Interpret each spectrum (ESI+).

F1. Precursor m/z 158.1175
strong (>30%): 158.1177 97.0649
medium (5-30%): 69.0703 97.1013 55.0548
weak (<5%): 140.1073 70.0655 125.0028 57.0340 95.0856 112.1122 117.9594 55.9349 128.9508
Assigned ions: 97.1013 C7H13+, 97.0649 C6H9O+, 69.0703 C5H9+, 55.0548 C4H7+. The ion is C8H16NO2+. It comes off at 2.0 min.

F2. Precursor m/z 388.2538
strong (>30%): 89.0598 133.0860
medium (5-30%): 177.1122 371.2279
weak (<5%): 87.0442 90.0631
Main product ions: 177.1122 C8H17O4+, 133.0860 C6H13O3+, 89.0598 C4H9O2+. Best structure, with high confidence: Octaethylene glycol, OCCOCCOCCOCCOCCOCCOCCOCCO (C16H34O9, [M+NH4]+). Likely class: Organooxygen compounds. It comes off at 2.5 min.
Possible structures for C16H34O9 [M+NH4]+ (probability): 0.90 Octaethylene glycol, OCCOCCOCCOCCOCCOCCOCCOCCO | 0.10 other

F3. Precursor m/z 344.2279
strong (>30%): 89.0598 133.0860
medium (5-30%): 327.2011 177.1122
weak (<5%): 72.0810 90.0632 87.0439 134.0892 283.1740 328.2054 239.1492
Fragment formulas: 327.2011 C14H31O8+, 133.0860 C6H13O3+, 89.0598 C4H9O2+. Best structure, with high confidence: heptaethylene glycol, OCCOCCOCCOCCOCCOCCOCCO (C14H30O8, [M+NH4]+). Likely class: Organooxygen compounds. It comes off at 2.2 min.
Possible structures for C14H30O8 [M+NH4]+ (probability): 0.96 heptaethylene glycol, OCCOCCOCCOCCOCCOCCOCCO | 0.04 other

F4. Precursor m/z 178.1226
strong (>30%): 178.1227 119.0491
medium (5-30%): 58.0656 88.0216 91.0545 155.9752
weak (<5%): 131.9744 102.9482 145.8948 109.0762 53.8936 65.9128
Peaks explained: 119.0491 C8H7O+, 91.0545 C7H7+, 58.0656 C3H8N+. The ion is C11H16NO+. It comes off at 2.0 min.
Possible structures for C11H16NO [M]+ (probability): 0.23 trimethyl(phenacyl)azanium, C[N+](C)(C)CC(=O)c1ccccc1 | 0.18 (3-formylphenyl)methyl-trimethylazanium, C[N+](C)(C)Cc1cccc(C=O)c1 | 0.17 (2-formylphenyl)methyl-trimethylazanium, C[N+](C)(C)Cc1ccccc1C=O | 0.04 (4-formylphenyl)methyl-trimethylazanium, C[N+](C)(C)Cc1ccc(C=O)cc1 | 0.38 other

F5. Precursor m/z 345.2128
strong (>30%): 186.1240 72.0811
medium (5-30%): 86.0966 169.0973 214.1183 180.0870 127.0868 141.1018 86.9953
Peaks explained: 214.1183 C9H16N3O3+, 186.1240 C8H16N3O2+, 180.0870 C6H14NO5+, 169.0973 C8H13N2O2+, 86.0966 C5H12N+, 72.0811 C4H10N+. C15H29N4O5+; most likely C15H28N4O5 as [M+H]+. No structure assigned. It comes off at 2.1 min.
Possible structures for C15H28N4O5 [M+H]+ (probability): 0.11 Asn-Val-Ile, CCC(C)C(NC(=O)C(NC(=O)C(N)CC(N)=O)C(C)C)C(=O)O | 0.05 Asn-Val-Leu, CC(C)CC(NC(=O)C(NC(=O)C(N)CC(N)=O)C(C)C)C(=O)O | 0.84 other

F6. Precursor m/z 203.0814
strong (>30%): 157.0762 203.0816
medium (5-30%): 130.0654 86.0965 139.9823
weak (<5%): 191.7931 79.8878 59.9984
Peaks explained: 157.0762 C10H9N2+, 130.0654 C9H8N+. The ion is C11H11N2O2+. It comes off at 2.0 min.
Possible structures for C11H10N2O2 [M+H]+ (probability): 0.11 Imino-tryptophan, N=C(Cc1c[nH]c2ccccc12)C(=O)O | 0.89 other

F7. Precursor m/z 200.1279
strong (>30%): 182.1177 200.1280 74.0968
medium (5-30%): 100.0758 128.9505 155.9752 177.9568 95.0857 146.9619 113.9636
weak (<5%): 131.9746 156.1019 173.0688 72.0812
Fragments: 182.1177 C10H16NO2+, 100.0758 C5H10NO+, 95.0857 C7H11+, 74.0968 C4H12N+. The ion is C10H18NO3+. It comes off at 1.8 min.

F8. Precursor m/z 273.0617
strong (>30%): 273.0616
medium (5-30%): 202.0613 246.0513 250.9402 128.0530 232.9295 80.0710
Unassigned. It comes off at 2.4 min.

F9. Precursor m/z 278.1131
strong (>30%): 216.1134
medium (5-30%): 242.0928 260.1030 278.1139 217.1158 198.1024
Main product ions: 260.1030 C13H14N3O3+, 242.0928 C13H12N3O2+, 216.1134 C12H14N3O+. C13H16N3O4+; most likely C13H15N3O4 as [M+H]+. No structure assigned. It comes off at 2.3 min.

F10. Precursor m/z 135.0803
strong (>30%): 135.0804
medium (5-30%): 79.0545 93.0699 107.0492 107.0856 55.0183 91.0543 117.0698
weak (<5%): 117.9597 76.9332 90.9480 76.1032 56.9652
Peaks explained: 107.0856 C8H11+, 107.0492 C7H7O+, 93.0699 C7H9+, 91.0543 C7H7+, 79.0545 C6H7+, 55.0183 C3H3O+. The ion is C9H11O+. It comes off at 2.2 min.

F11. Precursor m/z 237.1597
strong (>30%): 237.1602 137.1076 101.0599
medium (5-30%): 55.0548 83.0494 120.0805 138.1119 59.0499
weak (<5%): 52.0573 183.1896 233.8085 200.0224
Fragments: 137.1076 C8H13N2+, 101.0599 C5H9O2+. The ion is C13H21N2O2+. It comes off at 1.3 min.

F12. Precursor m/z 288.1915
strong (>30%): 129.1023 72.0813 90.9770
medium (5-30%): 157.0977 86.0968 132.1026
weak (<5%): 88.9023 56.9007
Peaks explained: 129.1023 C6H13N2O+, 72.0813 C4H10N+. C13H26N3O4+; most likely C13H25N3O4 as [M+H]+. No structure assigned. Likely class: Carboxylic acids and derivatives. It comes off at 2.2 min.
Possible structures for C13H25N3O4 [M+H]+ (probability): 0.32 Gly-Val-Leu, CC(C)CC(NC(=O)C(NC(=O)CN)C(C)C)C(=O)O | 0.07 Gly-Val-Ile, CCC(C)C(NC(=O)C(NC(=O)CN)C(C)C)C(=O)O | 0.61 other

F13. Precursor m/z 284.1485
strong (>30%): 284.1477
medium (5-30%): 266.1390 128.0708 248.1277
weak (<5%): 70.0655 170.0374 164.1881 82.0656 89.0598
Unknown. It comes off at 2.3 min.

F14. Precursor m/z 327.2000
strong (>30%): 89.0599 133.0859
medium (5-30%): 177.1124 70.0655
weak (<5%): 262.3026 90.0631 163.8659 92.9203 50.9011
Fragment formulas: 177.1124 C8H17O4+, 133.0859 C6H13O3+, 89.0599 C4H9O2+. Best structure, with high confidence: heptaethylene glycol, OCCOCCOCCOCCOCCOCCOCCO (C14H30O8, [M+H]+). Likely class: Organooxygen compounds. It comes off at 2.2 min.
Possible structures for C14H30O8 [M+H]+ (probability): 0.99 heptaethylene glycol, OCCOCCOCCOCCOCCOCCOCCO | 0.01 other

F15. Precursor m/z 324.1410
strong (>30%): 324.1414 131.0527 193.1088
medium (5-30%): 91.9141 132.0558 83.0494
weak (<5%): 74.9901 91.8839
Not annotated. It comes off at 2.4 min.

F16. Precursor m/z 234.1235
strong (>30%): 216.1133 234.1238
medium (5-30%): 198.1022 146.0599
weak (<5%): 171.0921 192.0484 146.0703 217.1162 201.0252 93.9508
Peaks explained: 216.1133 C12H14N3O+, 198.1022 C12H12N3+, 146.0599 C9H8NO+. Tentative composition C12H16N3O2+. It comes off at 2.3 min.

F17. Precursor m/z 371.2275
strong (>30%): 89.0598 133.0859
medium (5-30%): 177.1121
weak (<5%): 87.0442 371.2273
Fragment formulas: 177.1121 C8H17O4+, 133.0859 C6H13O3+, 89.0598 C4H9O2+. Best structure, with high confidence: Octaethylene glycol, OCCOCCOCCOCCOCCOCCOCCOCCO (C16H34O9, [M+H]+). Likely class: Organooxygen compounds. It comes off at 2.5 min.
Possible structures for C16H34O9 [M+H]+ (probability): 0.92 Octaethylene glycol, OCCOCCOCCOCCOCCOCCOCCOCCO | 0.08 other

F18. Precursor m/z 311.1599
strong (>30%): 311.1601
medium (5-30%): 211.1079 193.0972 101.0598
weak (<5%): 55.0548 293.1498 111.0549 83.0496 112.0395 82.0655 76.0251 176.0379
Assigned ions: 211.1079 C10H15N2O3+, 193.0972 C10H13N2O2+, 101.0598 C5H9O2+. Tentative composition C15H23N2O5+. It comes off at 2.3 min.
Possible structures for C15H22N2O5 [M+H]+ (probability): 0.31 5-[[3-(4-carboxybutoxy)-2-pyridinyl]amino]pentanoic acid, O=C(O)CCCCNc1ncccc1OCCCCC(=O)O | 0.03 O=C(O)CCCCN(CCCCC(=O)O)c1ncccc1O (in silico) | 0.66 other

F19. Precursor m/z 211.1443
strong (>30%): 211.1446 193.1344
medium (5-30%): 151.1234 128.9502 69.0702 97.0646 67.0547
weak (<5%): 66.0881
Assigned ions: 193.1344 C11H17N2O+, 151.1234 C9H15N2+. C11H19N2O2+; most likely C11H18N2O2 as [M+H]+. No structure assigned. It comes off at 2.3 min.

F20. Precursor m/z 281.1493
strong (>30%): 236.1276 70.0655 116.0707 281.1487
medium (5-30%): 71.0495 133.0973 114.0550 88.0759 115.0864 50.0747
Assigned ions: 236.1276 C13H18NO3+, 70.0655 C4H8N+. Tentative composition C14H21N2O4+. It comes off at 2.2 min.
Possible structures for C14H20N2O4 [M+H]+ (probability): 0.17 NCCCC(NC(Cc1ccccc1)C(=O)O)C(=O)O | 0.07 2-amino-5-[[2-(4-methoxyphenyl)acetyl]amino]pentanoic acid, COc1ccc(CC(=O)NCCCC(N)C(=O)O)cc1 | 0.03 NCCCC(NC(=O)CCc1ccc(O)cc1)C(=O)O (in silico) | 0.73 other

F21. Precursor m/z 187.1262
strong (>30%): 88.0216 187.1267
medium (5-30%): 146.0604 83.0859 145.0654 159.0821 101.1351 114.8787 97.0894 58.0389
Fragment formulas: 88.0216 C3H6NS+, 83.0859 C6H11+. The ion is C9H19N2S+. It comes off at 2.5 min.
Possible structures for C9H18N2S [M+H]+ (probability): 0.24 3-cyclohexyl-1,1-dimethylthiourea, CN(C)C(=S)NC1CCCCC1 | 0.76 other

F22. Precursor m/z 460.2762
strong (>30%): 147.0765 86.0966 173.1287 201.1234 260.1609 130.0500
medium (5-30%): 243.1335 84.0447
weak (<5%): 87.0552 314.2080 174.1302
Fragments: 201.1234 C9H17N2O3+, 173.1287 C8H17N2O2+, 147.0765 C5H11N2O3+, 86.0966 C5H12N+. C20H38N5O7+; most likely C20H37N5O7 as [M+H]+. No structure assigned. It comes off at 2.4 min.

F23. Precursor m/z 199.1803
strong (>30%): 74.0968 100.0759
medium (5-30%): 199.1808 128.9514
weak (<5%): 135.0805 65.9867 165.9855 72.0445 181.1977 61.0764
Main product ions: 100.0759 C5H10NO+, 74.0968 C4H12N+. C11H23N2O+; most likely C11H22N2O as [M+H]+. No structure assigned. It comes off at 1.2 min.
Possible structures for C11H22N2O [M+H]+ (probability): 0.20 3-cyclohexyl-1,1-diethylurea, CCN(CC)C(=O)NC1CCCCC1 | 0.80 other

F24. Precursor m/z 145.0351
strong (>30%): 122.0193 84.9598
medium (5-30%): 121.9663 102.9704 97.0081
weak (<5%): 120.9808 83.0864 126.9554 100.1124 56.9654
Unknown. It comes off at 1.7 min.

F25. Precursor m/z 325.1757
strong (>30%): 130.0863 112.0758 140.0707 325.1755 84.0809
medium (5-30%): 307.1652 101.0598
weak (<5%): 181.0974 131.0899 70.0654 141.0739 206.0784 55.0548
Tentative composition C16H25N2O5+. It comes off at 2.4 min.

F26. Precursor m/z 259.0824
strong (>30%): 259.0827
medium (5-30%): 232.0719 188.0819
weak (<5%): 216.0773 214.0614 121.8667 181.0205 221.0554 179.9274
Fragments: 232.0719 C11H10N3O3+, 216.0773 C11H10N3O2+, 214.0614 C11H8N3O2+, 188.0819 C10H10N3O+. C12H11N4O3+; most likely C12H10N4O3 as [M+H]+. No structure assigned. Likely class: Pteridines and derivatives. It comes off at 2.3 min.
Possible structures for C12H10N4O3 [M+H]+ (probability): 0.09 8-methoxy-7-methyl-1H-benzo[g]pteridine-2,4-dione, COc1cc2nc3[nH]c(=O)[nH]c(=O)c3nc2cc1C | 0.07 11-hydroxylumichrome, Cc1cc2nc3[nH]c(=O)[nH]c(=O)c3nc2cc1CO | 0.84 other

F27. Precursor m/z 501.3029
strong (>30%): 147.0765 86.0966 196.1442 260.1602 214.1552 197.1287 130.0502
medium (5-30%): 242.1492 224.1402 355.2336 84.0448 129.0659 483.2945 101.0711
Peaks explained: 260.1602 C11H22N3O4+, 196.1442 C10H18N3O+, 147.0765 C5H11N2O3+, 86.0966 C5H12N+. C22H41N6O7+; most likely C22H40N6O7 as [M+H]+. No structure assigned. Likely class: Polypeptides. It comes off at 2.3 min.
Possible structures for C22H40N6O7 [M+H]+ (probability): 0.11 CC(C)CC(NC(=O)C(N)CCC(N)=O)C(=O)NC(CC(C)C)C(=O)NC(CCC(N)=O)C(=O)O (in silico) | 0.04 CCC(C)C(NC(=O)C(N)CCC(N)=O)C(=O)NC(CC(C)C)C(=O)NC(CCC(N)=O)C(=O)O (in silico) | 0.85 other

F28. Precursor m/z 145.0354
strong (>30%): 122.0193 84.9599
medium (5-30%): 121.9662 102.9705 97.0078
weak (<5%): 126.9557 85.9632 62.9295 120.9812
No confident match or formula. It comes off at 1.2 min.

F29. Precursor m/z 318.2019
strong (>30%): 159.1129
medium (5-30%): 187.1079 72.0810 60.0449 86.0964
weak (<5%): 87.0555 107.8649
Main product ions: 187.1079 C8H15N2O3+, 159.1129 C7H15N2O2+, 72.0810 C4H10N+, 60.0449 C2H6NO+. C14H28N3O5+; most likely C14H27N3O5 as [M+H]+. No structure assigned. Likely class: Carboxylic acids and derivatives. It comes off at 2.1 min.
Possible structures for C14H27N3O5 [M+H]+ (probability): 0.15 Ser-Val-Leu, CC(C)CC(NC(=O)C(NC(=O)C(N)CO)C(C)C)C(=O)O | 0.12 Ser-Val-Ile, CCC(C)C(NC(=O)C(NC(=O)C(N)CO)C(C)C)C(=O)O | 0.73 other

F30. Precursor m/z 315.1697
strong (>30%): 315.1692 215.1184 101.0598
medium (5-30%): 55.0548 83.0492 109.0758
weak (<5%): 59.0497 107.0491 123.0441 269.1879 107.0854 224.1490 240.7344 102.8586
Peaks explained: 215.1184 C13H15N2O+, 101.0598 C5H9O2+, 55.0548 C4H7+. Tentative composition C18H23N2O3+. It comes off at 2.4 min.

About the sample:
Organism: Rattus norvegicus
Acquired on: Q Exactive
Preparation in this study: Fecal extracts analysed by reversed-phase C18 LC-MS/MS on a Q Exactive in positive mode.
Treatment: control diet
Setting: chronic disruption of rhythms
Material: feces
Title: ONR Primary - Rat - fecal
MassIVE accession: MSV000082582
